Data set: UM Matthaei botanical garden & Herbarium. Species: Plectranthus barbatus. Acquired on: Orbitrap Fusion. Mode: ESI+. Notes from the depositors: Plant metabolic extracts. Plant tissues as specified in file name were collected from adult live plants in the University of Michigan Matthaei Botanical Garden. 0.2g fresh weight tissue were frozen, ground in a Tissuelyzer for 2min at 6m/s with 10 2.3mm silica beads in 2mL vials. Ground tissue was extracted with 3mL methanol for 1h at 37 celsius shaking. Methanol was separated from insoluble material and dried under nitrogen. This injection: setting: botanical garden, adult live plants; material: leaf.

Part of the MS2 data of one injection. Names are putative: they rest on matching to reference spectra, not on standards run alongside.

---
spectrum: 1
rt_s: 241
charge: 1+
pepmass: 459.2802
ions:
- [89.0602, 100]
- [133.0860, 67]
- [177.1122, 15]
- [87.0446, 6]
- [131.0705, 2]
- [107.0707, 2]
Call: The ion is C20H43O11+. Class: Organooxygen compounds. Estimated probability 0.99.

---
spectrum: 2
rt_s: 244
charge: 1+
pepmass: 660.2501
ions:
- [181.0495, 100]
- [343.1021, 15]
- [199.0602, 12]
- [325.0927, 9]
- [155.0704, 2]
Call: C29H42NO16+; most likely C29H38O16 as [M+NH4]+. No structure assigned. Class: Tannins. Estimated probability 0.99.

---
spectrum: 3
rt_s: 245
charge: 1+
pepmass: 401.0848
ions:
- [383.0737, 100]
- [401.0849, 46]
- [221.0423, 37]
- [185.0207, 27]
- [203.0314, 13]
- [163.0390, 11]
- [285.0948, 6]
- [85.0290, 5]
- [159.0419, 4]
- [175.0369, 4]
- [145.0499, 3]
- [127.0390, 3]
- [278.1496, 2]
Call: Tentative composition C18H18NaO9+. Estimated probability 0.72.

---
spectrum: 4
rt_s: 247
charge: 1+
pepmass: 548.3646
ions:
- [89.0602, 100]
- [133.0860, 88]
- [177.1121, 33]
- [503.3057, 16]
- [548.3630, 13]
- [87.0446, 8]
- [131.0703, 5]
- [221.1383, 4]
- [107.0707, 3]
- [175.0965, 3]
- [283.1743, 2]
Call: C24H54NO12+; most likely C24H50O12 as [M+NH4]+. No structure assigned. Class: Organooxygen compounds. Estimated probability 0.95.
Possible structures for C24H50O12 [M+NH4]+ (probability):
  13% CCOCCOCCOCCOCCOCCOCCOCCOCCOCCOCCOCCO (in silico)
  87% other

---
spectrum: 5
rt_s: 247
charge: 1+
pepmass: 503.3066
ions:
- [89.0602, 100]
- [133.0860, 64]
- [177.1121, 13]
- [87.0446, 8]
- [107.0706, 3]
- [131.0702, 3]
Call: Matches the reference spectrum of undecaethylene glycol. Formula C22H46O12, ion [M+H]+, structure OCCOCCOCCOCCOCCOCCOCCOCCOCCOCCOCCO. Compound class: Organooxygen compounds. Co-elutes with 4, which gives this ion as a fragment: possibly formed in the source.

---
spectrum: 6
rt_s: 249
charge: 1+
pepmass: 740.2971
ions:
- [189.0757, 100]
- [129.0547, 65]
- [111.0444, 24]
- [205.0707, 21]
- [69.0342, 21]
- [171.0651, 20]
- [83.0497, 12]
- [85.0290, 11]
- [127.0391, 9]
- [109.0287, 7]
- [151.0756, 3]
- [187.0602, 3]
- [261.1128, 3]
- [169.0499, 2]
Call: C31H50NO19+; most likely C31H46O19 as [M+NH4]+. No structure assigned. Estimated probability 0.96.

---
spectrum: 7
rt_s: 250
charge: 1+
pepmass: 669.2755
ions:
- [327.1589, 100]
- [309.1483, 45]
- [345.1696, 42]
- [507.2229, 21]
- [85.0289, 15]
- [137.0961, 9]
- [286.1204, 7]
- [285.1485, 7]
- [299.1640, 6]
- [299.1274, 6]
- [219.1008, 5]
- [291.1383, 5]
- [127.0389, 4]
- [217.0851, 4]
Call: The ion is C32H45O15+. Estimated probability 0.98.

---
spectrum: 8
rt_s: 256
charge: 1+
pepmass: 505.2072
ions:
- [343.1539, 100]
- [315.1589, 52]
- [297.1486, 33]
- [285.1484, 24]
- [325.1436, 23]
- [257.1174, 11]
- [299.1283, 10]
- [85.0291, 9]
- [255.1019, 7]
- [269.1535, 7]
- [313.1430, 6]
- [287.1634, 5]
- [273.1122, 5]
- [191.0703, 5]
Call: The ion is C26H33O10+. Estimated probability 0.99.

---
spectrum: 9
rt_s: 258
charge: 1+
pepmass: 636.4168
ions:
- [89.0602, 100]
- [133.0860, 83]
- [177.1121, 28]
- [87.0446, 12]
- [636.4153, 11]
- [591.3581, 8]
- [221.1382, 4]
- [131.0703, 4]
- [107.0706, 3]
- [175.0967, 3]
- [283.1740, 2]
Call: C28H62NO14+; most likely C28H58O14 as [M+NH4]+. No structure assigned. Class: Organooxygen compounds. Estimated probability 0.94.
Possible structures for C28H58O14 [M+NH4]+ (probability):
  19% CCOCCOCCOCCOCCOCCOCCOCCOCCOCCOCCOCCOCCOCCO
  13% OCCOCCOCCOCCOCCOCCOCCCCOCCOCCOCCOCCOCCOCCO (in silico)
  68% other

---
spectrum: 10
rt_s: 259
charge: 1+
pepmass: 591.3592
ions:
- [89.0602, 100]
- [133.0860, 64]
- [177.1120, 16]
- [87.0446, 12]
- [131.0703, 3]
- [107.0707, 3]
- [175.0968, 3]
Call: C26H54O14, seen as [M+H]+. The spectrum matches HO-PEG13-OH, O(CCO)CCOCCOCCOCCOCCOCCOCCOCCOCCOCCOCCOCCO (MSI level 2). Stereochemistry is not determined.

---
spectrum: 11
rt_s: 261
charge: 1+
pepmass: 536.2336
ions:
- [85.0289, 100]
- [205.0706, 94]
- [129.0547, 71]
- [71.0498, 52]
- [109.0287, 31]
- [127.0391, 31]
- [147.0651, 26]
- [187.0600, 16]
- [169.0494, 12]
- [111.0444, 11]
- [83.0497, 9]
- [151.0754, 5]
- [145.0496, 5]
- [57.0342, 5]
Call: C23H38NO13+; most likely C23H34O13 as [M+NH4]+. No structure assigned. Estimated probability 1.00.

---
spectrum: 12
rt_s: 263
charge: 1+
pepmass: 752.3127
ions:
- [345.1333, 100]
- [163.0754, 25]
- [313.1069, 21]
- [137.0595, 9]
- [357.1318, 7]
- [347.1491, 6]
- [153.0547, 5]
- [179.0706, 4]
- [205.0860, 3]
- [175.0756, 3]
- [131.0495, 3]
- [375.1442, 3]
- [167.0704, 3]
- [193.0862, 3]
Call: C36H50NO16+; most likely C36H46O16 as [M+NH4]+. No structure assigned. Estimated probability 0.92.

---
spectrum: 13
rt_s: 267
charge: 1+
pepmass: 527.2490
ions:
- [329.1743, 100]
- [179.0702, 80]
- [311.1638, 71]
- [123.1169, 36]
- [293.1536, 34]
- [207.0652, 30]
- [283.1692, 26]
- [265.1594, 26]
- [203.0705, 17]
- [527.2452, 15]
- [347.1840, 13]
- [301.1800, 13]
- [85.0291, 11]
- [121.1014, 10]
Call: C26H39O11+; most likely C26H38O11 as [M+H]+. No structure assigned. Estimated probability 0.97.

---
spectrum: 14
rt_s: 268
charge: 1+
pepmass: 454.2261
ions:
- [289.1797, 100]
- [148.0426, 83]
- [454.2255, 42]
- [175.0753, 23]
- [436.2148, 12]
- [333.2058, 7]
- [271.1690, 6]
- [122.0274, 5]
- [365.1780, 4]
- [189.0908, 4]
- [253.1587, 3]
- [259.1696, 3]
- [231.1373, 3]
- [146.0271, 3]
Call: Formula only (level 4): C23H35NO6S, [M+H]+.

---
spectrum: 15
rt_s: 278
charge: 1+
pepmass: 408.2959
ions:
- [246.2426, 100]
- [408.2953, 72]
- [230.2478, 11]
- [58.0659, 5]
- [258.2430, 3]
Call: The ion is C20H42NO7+. Estimated probability 0.99.

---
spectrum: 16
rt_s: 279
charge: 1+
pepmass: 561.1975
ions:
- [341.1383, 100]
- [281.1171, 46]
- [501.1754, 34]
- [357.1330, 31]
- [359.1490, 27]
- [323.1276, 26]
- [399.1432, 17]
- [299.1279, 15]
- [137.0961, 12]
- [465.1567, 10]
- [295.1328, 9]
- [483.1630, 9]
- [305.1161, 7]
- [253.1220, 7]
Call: The ion is C28H33O12+. Estimated probability 0.99.

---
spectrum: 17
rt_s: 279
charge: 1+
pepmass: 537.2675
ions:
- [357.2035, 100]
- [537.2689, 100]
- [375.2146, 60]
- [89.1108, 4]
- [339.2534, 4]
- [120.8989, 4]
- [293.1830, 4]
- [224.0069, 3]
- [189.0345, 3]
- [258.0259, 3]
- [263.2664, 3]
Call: The ion is C26H42NaO10+. Estimated probability 0.91.

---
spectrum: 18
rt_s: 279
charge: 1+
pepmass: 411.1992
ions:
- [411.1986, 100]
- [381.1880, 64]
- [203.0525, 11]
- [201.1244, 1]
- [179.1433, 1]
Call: C19H32NaO8+; most likely C19H32O8 as [M+Na]+. No structure assigned. Estimated probability 0.97.

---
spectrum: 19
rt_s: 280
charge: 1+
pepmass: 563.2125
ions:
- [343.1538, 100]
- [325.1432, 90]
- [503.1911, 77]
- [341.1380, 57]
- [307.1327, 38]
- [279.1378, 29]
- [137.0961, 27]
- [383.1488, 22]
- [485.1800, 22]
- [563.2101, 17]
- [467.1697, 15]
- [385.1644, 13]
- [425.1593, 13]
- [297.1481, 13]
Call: The ion is C28H35O12+. Estimated probability 1.00.

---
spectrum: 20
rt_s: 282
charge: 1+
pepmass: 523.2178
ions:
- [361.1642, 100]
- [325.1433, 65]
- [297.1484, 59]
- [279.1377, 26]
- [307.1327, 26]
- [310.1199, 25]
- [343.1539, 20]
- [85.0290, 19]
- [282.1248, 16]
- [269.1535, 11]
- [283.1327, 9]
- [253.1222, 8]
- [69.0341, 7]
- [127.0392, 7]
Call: C26H35O11+; most likely C26H34O11 as [M+H]+. No structure assigned. Estimated probability 0.84.

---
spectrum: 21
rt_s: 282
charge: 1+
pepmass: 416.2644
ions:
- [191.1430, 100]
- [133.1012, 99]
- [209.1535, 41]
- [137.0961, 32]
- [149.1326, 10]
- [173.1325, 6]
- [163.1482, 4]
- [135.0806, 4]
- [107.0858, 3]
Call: Tentative composition C21H38NO7+. Estimated probability 0.76.

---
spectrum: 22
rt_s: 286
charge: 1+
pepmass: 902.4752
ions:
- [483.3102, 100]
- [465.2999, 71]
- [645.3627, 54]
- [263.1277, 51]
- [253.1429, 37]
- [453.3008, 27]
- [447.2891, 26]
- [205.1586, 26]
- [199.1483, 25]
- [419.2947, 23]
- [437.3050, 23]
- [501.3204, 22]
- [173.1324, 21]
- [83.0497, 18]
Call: C44H72NO18+; most likely C44H68O18 as [M+NH4]+. No structure assigned. Estimated probability 0.95.

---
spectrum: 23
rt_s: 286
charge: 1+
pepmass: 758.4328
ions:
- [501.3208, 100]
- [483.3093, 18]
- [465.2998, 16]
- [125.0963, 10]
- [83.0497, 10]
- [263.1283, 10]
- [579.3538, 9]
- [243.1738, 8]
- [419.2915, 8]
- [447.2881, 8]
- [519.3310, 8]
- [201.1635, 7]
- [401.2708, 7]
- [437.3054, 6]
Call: C38H64NO14+; most likely C38H60O14 as [M+NH4]+. No structure assigned. Estimated probability 0.97.

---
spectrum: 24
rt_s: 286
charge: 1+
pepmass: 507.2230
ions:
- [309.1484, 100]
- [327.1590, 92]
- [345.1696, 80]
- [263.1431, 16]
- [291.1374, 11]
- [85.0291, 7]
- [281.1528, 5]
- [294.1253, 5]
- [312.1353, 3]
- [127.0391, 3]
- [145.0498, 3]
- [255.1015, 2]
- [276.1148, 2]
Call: The ion is C26H35O10+. Estimated probability 0.97.

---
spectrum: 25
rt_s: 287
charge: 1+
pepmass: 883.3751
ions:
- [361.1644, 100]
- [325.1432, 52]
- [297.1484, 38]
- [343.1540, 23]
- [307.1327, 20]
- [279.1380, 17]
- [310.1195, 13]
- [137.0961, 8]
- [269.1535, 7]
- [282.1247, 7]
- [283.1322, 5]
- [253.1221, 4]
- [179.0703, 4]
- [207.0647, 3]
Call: Not annotated.

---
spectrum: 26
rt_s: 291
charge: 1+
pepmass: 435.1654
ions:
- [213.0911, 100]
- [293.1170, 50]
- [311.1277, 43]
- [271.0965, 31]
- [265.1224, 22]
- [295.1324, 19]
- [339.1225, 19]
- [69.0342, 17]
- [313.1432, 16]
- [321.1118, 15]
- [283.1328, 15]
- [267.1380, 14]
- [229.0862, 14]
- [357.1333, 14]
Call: C22H27O9+; most likely C22H26O9 as [M+H]+. No structure assigned. Estimated probability 0.94.

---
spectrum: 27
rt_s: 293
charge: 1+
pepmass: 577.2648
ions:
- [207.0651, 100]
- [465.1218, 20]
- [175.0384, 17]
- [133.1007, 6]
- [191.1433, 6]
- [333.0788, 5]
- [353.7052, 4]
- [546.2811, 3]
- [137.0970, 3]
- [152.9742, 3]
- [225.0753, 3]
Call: The ion is C30H41O11+. Estimated probability 1.00.

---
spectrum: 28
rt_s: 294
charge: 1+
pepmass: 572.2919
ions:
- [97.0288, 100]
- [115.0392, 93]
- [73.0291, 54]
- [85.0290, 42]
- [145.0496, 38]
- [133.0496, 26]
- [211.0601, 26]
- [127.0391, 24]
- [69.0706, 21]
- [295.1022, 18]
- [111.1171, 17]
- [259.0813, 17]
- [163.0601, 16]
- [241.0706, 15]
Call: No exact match. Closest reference: 1-Octen-3-yl primeveroside, C=CC(CCCCC)OC1OC(COC2OCC(O)C(O)C2O)C(O)C(O)C1O ([M+NH4]+ 440.2490), shifted by +132.0423 (+C5H8O4). (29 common, 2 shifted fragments) That gives C24H42O14 ([M+NH4]+). Most simply a pentose added, position undetermined. The scaffold is a hypothesis.

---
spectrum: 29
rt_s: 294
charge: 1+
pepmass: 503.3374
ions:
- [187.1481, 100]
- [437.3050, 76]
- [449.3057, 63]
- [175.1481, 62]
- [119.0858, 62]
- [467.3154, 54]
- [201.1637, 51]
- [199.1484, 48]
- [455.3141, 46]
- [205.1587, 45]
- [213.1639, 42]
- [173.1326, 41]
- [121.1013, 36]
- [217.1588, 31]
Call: Level 3: related to the [M+H]+ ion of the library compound, CC1CCC2(C(=O)O)CCC3(C)C(=CCC4C5(C)C(O)C(O)C(O)C(C)(C)C5CCC43C)C2C1(C)O, with -H2 (-2.0157 Da). 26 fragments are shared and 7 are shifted. So [M+H]+ of C30H46O6. The formula is firmer than the structure.

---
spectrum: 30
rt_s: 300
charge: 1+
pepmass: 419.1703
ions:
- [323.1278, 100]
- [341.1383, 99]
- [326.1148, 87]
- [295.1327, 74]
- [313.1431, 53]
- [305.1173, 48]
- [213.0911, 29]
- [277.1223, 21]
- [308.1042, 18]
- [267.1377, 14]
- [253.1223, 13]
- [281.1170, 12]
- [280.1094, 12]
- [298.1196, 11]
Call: C22H27O8+; most likely C22H26O8 as [M+H]+. No structure assigned. Class: Prenol lipids. Estimated probability 0.88.

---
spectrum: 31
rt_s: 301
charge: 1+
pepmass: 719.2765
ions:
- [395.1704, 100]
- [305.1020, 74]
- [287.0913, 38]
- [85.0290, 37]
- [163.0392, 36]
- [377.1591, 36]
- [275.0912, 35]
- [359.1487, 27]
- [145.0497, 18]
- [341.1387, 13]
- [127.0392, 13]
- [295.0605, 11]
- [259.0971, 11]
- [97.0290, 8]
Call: C32H47O18+; most likely C32H46O18 as [M+H]+. No structure assigned. Estimated probability 0.79.

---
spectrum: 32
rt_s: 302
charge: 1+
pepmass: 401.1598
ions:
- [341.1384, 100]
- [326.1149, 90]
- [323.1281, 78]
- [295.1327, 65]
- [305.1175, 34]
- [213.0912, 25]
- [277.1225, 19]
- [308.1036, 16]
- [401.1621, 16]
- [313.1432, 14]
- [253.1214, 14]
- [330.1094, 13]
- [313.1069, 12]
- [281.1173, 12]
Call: C22H25O7+; most likely C22H24O7 as [M+H]+. No structure assigned. Class: Prenol lipids. Estimated probability 0.86.

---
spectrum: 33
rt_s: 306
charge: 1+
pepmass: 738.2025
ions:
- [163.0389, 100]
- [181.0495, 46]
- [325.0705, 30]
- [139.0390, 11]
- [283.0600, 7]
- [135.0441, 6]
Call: C36H36NO16+; most likely C36H32O16 as [M+NH4]+. No structure assigned. Estimated probability 0.99.
Possible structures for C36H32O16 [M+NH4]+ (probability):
  7% O=C(O)C(Cc1ccc(O)c(O)c1)OC(=O)C1C(c2ccc(O)c(O)c2)C(C(=O)OC(Cc2ccc(O)c(O)c2)C(=O)O)C1c1ccc(O)c(O)c1
  5% Sagerinic acid, O=C(O)C(Cc1ccc(O)c(O)c1)OC(=O)C1C(C(=O)OC(Cc2ccc(O)c(O)c2)C(=O)O)C(c2ccc(O)c(O)c2)C1c1ccc(O)c(O)c1
  3% O=C(CCc1ccc(O)c2c1C(C(=O)OC(Cc1ccc(O)c(O)c1)C(=O)O)C(c1ccc(O)c(O)c1)O2)OC(Cc1ccc(O)c(O)c1)C(=O)O
  85% other
